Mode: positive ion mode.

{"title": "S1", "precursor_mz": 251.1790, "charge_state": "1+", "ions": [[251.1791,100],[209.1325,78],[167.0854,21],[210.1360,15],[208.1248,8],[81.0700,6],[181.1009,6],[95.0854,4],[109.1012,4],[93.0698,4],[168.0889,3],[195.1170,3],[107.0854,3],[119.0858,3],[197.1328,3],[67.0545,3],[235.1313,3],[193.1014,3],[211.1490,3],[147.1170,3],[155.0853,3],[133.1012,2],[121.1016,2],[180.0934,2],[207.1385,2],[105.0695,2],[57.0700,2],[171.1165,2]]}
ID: The ion is C19H23+. (p = 1.00). Retention 239 s.
Assigned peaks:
- m/z 81.0700 C6H9+
- m/z 93.0698 C7H9+
- m/z 95.0854 C7H11+
- m/z 107.0854 C8H11+
- m/z 109.1012 C8H13+
- m/z 119.0858 C9H11+
- m/z 167.0854 C13H11+ (C6H12 lost)
- m/z 181.1009 C14H13+ (C5H10 lost)
- m/z 195.1170 C15H15+ (C4H8 lost)
- m/z 208.1248 C16H16+•
- m/z 209.1325 C16H17+ (C3H6 lost)
- m/z 251.1791 precursor

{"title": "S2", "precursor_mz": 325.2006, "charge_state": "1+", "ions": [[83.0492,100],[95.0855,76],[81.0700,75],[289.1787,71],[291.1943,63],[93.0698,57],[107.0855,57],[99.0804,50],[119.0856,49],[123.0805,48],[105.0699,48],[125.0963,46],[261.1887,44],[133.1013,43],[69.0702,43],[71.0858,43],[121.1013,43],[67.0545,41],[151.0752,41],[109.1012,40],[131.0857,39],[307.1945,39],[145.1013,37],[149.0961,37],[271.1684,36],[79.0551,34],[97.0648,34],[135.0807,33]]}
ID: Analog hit: FA 18:2;O3 | [M+H-H2O]+ | delta +13.9793 | +O -H2. (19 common, 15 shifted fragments) Ion formula C18H29O5+. The formula is firmer than the structure. Retention 210 s.
Assigned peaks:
- m/z 67.0545 C5H7+
- m/z 69.0702 C5H9+
- m/z 79.0551 C6H7+
- m/z 81.0700 C6H9+
- m/z 83.0492 C5H7O+
- m/z 93.0698 C7H9+
- m/z 95.0855 C7H11+
- m/z 97.0648 C6H9O+
- m/z 105.0699 C8H9+
- m/z 107.0855 C8H11+
- m/z 109.1012 C8H13+
- m/z 119.0856 C9H11+
- m/z 123.0805 C8H11O+
- m/z 125.0963 C8H13O+
- m/z 131.0857 C10H11+
- m/z 135.0807 C9H11O+
- m/z 145.1013 C11H13+
- m/z 149.0961 C10H13O+
- m/z 151.0752 C9H11O2+
- m/z 271.1684 C18H23O2+ (3 H2O lost)
- m/z 289.1787 C18H25O3+ (2 H2O lost)

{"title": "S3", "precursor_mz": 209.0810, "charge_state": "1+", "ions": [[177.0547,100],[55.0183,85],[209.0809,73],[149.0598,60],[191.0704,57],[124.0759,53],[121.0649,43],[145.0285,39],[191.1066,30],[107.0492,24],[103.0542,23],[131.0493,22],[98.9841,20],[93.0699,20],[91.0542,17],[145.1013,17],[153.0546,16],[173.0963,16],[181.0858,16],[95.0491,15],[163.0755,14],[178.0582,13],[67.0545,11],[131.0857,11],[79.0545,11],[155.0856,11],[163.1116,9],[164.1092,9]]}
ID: Level 3: C11H12O4 | [M+H]+ | Sinapaldehyde or isomer | COc1cc(C=CC=O)cc(OC)c1O. Retention 167 s.
Assigned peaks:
- m/z 55.0183 C3H3O+
- m/z 91.0542 C7H7+
- m/z 93.0699 C7H9+
- m/z 103.0542 C8H7+
- m/z 107.0492 C7H7O+
- m/z 121.0649 C8H9O+ (C3H4O3 lost)
- m/z 131.0493 C9H7O+ (C2H6O3 lost)
- m/z 145.0285 C9H5O2+ (C2H8O2 lost)
- m/z 149.0598 C9H9O2+ (C2H4O2 lost)
- m/z 153.0546 C8H9O3+ (C3H4O lost)
- m/z 177.0547 C10H9O3+ (CH4O lost)
- m/z 191.0704 C11H11O3+ (H2O lost)
- m/z 209.0809 precursor

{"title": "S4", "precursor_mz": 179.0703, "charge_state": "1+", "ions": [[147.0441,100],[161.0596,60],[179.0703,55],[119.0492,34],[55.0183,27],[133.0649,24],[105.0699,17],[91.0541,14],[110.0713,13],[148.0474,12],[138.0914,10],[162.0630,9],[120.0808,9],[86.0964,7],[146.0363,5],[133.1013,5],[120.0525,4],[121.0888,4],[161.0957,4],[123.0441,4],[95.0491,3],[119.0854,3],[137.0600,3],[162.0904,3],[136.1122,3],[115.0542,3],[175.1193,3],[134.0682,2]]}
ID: [M+H]+ of Coniferyl aldehyde (C10H10O3); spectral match. COc1cc(C=CC=O)ccc1O. Compound class: Benzenoids > Phenols. Retention 164 s.
Assigned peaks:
- m/z 55.0183 C3H3O+
- m/z 91.0541 C7H7+ benzyl/tropylium
- m/z 95.0491 C6H7O+ (C4H4O2 lost)
- m/z 105.0699 C8H9+ (C2H2O3 lost)
- m/z 115.0542 C9H7+ (CH2O2 + H2O lost)
- m/z 119.0492 C8H7O+ (C2H4O2 lost)
- m/z 123.0441 C7H7O2+ from *c1ccc(O)c(OC)c1
- m/z 133.0649 C9H9O+ (CH2O2 lost)
- m/z 137.0600 C8H9O2+ (C2H2O lost)
- m/z 147.0441 C9H7O2+ coumaroyl acylium
- m/z 161.0596 C10H9O2+ (H2O lost)
- m/z 179.0703 precursor

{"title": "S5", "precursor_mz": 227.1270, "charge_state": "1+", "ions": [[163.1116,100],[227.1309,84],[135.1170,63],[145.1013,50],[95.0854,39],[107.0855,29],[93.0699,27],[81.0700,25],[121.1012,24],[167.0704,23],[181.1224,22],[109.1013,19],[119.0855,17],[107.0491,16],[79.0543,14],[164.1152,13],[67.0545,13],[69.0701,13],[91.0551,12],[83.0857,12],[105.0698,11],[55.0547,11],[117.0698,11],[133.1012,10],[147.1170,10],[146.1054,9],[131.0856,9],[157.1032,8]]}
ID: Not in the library, but it fragments like Dodecanedioic acid (O=C(O)CCCCCCCCCCC(=O)O) offset by -4.0313 = -H4. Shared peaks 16, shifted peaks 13. That gives C12H18O4 ([M+H]+). The scaffold is a hypothesis. Retention 205 s.
Assigned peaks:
- m/z 55.0547 C4H7+
- m/z 67.0545 C5H7+
- m/z 69.0701 C5H9+
- m/z 79.0543 C6H7+
- m/z 81.0700 C6H9+
- m/z 83.0857 C6H11+
- m/z 91.0551 C7H7+
- m/z 93.0699 C7H9+
- m/z 95.0854 C7H11+
- m/z 105.0698 C8H9+
- m/z 107.0491 C7H7O+
- m/z 107.0855 C8H11+
- m/z 109.1013 C8H13+
- m/z 117.0698 C9H9+
- m/z 119.0855 C9H11+
- m/z 131.0856 C10H11+ (C2H8O4 lost)
- m/z 135.1170 C10H15+ (C2H4O4 lost)
- m/z 145.1013 C11H13+ (CH6O4 lost)
- m/z 163.1116 C11H15O+ (CH2O2 + H2O lost)
- m/z 181.1224 C11H17O2+ (CH2O2 lost)

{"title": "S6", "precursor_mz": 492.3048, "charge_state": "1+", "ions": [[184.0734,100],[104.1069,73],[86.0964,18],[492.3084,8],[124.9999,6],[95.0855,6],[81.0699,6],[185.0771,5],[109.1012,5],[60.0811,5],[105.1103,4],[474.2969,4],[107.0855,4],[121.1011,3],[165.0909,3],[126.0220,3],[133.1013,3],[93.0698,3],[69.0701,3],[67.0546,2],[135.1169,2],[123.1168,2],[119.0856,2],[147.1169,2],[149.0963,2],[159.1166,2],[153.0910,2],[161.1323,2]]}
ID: Tentative: LPC 16:2 (C24H46NO7P, [M+H]+). (lysophosphatidylcholine). Retention 293 s.
Assigned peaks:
- m/z 81.0699 C6H9+
- m/z 86.0964 C5H12N+
- m/z 104.1069 C5H14NO+
- m/z 124.9999 C2H6O4P+
- m/z 184.0734 C5H15NO4P+
- m/z 492.3084 precursor

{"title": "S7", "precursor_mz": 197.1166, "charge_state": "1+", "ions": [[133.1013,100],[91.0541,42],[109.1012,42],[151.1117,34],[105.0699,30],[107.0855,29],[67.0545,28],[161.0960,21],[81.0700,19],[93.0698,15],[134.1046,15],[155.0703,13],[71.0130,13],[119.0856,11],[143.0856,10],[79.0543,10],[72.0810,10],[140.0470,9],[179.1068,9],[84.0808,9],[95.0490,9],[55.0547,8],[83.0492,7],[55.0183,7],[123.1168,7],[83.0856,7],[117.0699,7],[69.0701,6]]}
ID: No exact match. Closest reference: 3-hydroxy-4-decenoic acid, CCCCCC=CC(O)CC(=O)O ([M+H-H2O]+ 169.1223), shifted by +27.9949 (+CO). (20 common, 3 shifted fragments) That gives C11H17O3+. Treat the relationship as a lead only. Retention 152 s.
Assigned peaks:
- m/z 55.0547 C4H7+
- m/z 67.0545 C5H7+
- m/z 69.0701 C5H9+
- m/z 79.0543 C6H7+
- m/z 81.0700 C6H9+
- m/z 83.0492 C5H7O+
- m/z 83.0856 C6H11+
- m/z 91.0541 C7H7+
- m/z 93.0698 C7H9+
- m/z 95.0490 C6H7O+
- m/z 105.0699 C8H9+ (C3H8O3 lost)
- m/z 107.0855 C8H11+ (C3H6O3 lost)
- m/z 109.1012 C8H13+ (C3H4O3 lost)
- m/z 123.1168 C9H15+ (C2H2O3 lost)
- m/z 151.1117 C10H15O+ (CH2O2 lost)
- m/z 155.0703 C8H11O3+ (C3H6 lost)
- m/z 161.0960 C11H13O+ (2 H2O lost)
- m/z 179.1068 C11H15O2+ (H2O lost)

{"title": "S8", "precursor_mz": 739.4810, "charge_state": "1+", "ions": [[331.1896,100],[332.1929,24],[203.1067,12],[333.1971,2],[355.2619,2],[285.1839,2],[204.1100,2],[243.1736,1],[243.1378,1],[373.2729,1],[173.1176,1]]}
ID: Not annotated. Retention 262 s.

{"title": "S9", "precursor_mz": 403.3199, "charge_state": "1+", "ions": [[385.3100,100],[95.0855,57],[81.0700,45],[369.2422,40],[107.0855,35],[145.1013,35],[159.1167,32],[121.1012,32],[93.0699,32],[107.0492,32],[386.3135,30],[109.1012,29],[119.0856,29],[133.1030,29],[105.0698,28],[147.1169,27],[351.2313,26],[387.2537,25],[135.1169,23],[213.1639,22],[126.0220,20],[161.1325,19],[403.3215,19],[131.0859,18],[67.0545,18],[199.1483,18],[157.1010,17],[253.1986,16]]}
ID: The ion is C26H43O3+. Likely class: Steroids and steroid derivatives. (p = 1.00). Retention 226 s.
Assigned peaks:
- m/z 67.0545 C5H7+
- m/z 81.0700 C6H9+
- m/z 93.0699 C7H9+
- m/z 95.0855 C7H11+
- m/z 105.0698 C8H9+
- m/z 107.0492 C7H7O+
- m/z 107.0855 C8H11+
- m/z 109.1012 C8H13+
- m/z 119.0856 C9H11+
- m/z 131.0859 C10H11+
- m/z 135.1169 C10H15+
- m/z 145.1013 C11H13+
- m/z 157.1010 C12H13+
- m/z 159.1167 C12H15+
- m/z 161.1325 C12H17+
- m/z 199.1483 C15H19+
- m/z 213.1639 C16H21+
- m/z 385.3100 C26H41O2+ (H2O lost)
- m/z 403.3215 precursor

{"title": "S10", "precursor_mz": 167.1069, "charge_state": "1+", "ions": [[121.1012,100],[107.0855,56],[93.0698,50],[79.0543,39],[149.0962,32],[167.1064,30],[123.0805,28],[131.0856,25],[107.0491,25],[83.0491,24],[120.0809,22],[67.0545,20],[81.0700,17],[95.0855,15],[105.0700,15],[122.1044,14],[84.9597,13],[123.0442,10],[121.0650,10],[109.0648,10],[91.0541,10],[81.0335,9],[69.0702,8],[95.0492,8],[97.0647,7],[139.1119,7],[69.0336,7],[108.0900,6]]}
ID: C10H15O2+ fits the precursor and fragments; [M+H]+ of C10H14O2. Structure not assigned. Retention 185 s.
Assigned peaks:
- m/z 67.0545 C5H7+
- m/z 69.0336 C4H5O+ (C6H10O lost)
- m/z 69.0702 C5H9+ (C5H6O2 lost)
- m/z 79.0543 C6H7+ (C4H8O2 lost)
- m/z 81.0335 C5H5O+ (C5H10O lost)
- m/z 81.0700 C6H9+ (C4H6O2 lost)
- m/z 83.0491 C5H7O+ (C5H8O lost)
- m/z 91.0541 C7H7+ (C3H8O2 lost)
- m/z 93.0698 C7H9+ (C3H6O2 lost)
- m/z 95.0492 C6H7O+ (C4H8O lost)
- m/z 95.0855 C7H11+ (C3H4O2 lost)
- m/z 97.0647 C6H9O+ (C4H6O lost)
- m/z 105.0700 C8H9+ (C2H6O2 lost)
- m/z 107.0491 C7H7O+ (C3H8O lost)
- m/z 107.0855 C8H11+ (C2H4O2 lost)
- m/z 109.0648 C7H9O+ (C3H6O lost)
- m/z 121.0650 C8H9O+ (C2H6O lost)
- m/z 123.0442 C7H7O2+ (C3H8 lost)
- m/z 123.0805 C8H11O+ (C2H4O lost)
- m/z 131.0856 C10H11+ (2 H2O lost)
- m/z 139.1119 C9H15O+ (CO lost)
- m/z 149.0962 C10H13O+ (H2O lost)
- m/z 167.1064 precursor

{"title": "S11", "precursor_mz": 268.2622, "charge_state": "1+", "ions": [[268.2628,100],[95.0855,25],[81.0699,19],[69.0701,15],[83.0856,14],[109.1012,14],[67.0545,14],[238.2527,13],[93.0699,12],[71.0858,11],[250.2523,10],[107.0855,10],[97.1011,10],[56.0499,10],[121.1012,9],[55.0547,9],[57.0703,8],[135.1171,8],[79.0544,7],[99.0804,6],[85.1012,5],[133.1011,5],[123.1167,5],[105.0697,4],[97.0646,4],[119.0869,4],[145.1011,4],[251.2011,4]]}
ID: The ion is C17H34NO+. (p = 0.99). Retention 292 s.
Assigned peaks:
- m/z 55.0547 C4H7+
- m/z 56.0499 C3H6N+
- m/z 57.0703 C4H9+
- m/z 67.0545 C5H7+
- m/z 69.0701 C5H9+
- m/z 71.0858 C5H11+
- m/z 79.0544 C6H7+
- m/z 81.0699 C6H9+
- m/z 83.0856 C6H11+
- m/z 85.1012 C6H13+
- m/z 93.0699 C7H9+
- m/z 95.0855 C7H11+
- m/z 97.0646 C6H9O+
- m/z 97.1011 C7H13+
- m/z 99.0804 C6H11O+
- m/z 105.0697 C8H9+
- m/z 107.0855 C8H11+
- m/z 109.1012 C8H13+
- m/z 123.1167 C9H15+
- m/z 135.1171 C10H15+
- m/z 238.2527 C16H32N+ (CH2O lost)
- m/z 250.2523 C17H32N+ (H2O lost)
- m/z 268.2628 precursor

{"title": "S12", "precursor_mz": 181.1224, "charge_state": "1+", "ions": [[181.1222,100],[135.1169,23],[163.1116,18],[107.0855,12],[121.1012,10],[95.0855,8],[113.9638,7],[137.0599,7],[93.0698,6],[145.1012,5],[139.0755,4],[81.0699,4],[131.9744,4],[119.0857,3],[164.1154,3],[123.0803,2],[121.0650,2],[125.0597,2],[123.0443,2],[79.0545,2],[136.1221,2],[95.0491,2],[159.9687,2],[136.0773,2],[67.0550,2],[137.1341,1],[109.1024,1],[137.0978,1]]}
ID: Tentative: Dihydroactinidiolide (C11H16O2, [M+H]+), CC1(C)CCCC2(C)OC(=O)C=C12, or a close isomer. Retention 237 s.
Assigned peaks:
- m/z 67.0550 C5H7+
- m/z 79.0545 C6H7+
- m/z 81.0699 C6H9+
- m/z 93.0698 C7H9+ (C4H8O2 lost)
- m/z 95.0855 C7H11+ (C4H6O2 lost)
- m/z 107.0855 C8H11+ (C3H6O2 lost)
- m/z 109.1024 C8H13+ (C3H4O2 lost)
- m/z 119.0857 C9H11+ (C2H6O2 lost)
- m/z 121.0650 C8H9O+ (C3H8O lost)
- m/z 123.0803 C8H11O+ (C3H6O lost)
- m/z 125.0597 C7H9O2+ (C4H8 lost)
- m/z 135.1169 C10H15+ (CH2O2 lost)
- m/z 139.0755 C8H11O2+ (C3H6 lost)
- m/z 145.1012 C11H13+ (2 H2O lost)
- m/z 163.1116 C11H15O+ (H2O lost)
- m/z 181.1222 precursor

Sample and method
Organism or sample type: Mus musculus
Mass spectrometer: Q-Exactive
Preparation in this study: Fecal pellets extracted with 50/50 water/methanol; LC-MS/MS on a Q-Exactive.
Run details: medium: high-fat diet; time: collection 5; treatment: intermittent hypoxia (IHH); latitude and longitude as deposited: 32.84 N, 117.26 W; cage: 9; dose: 4 weeks; material: feces; genotype: LDLR knockout; setting: In chamber; extract: 50/50 water/methanol
Data set: Mouse Fecal Metabolites
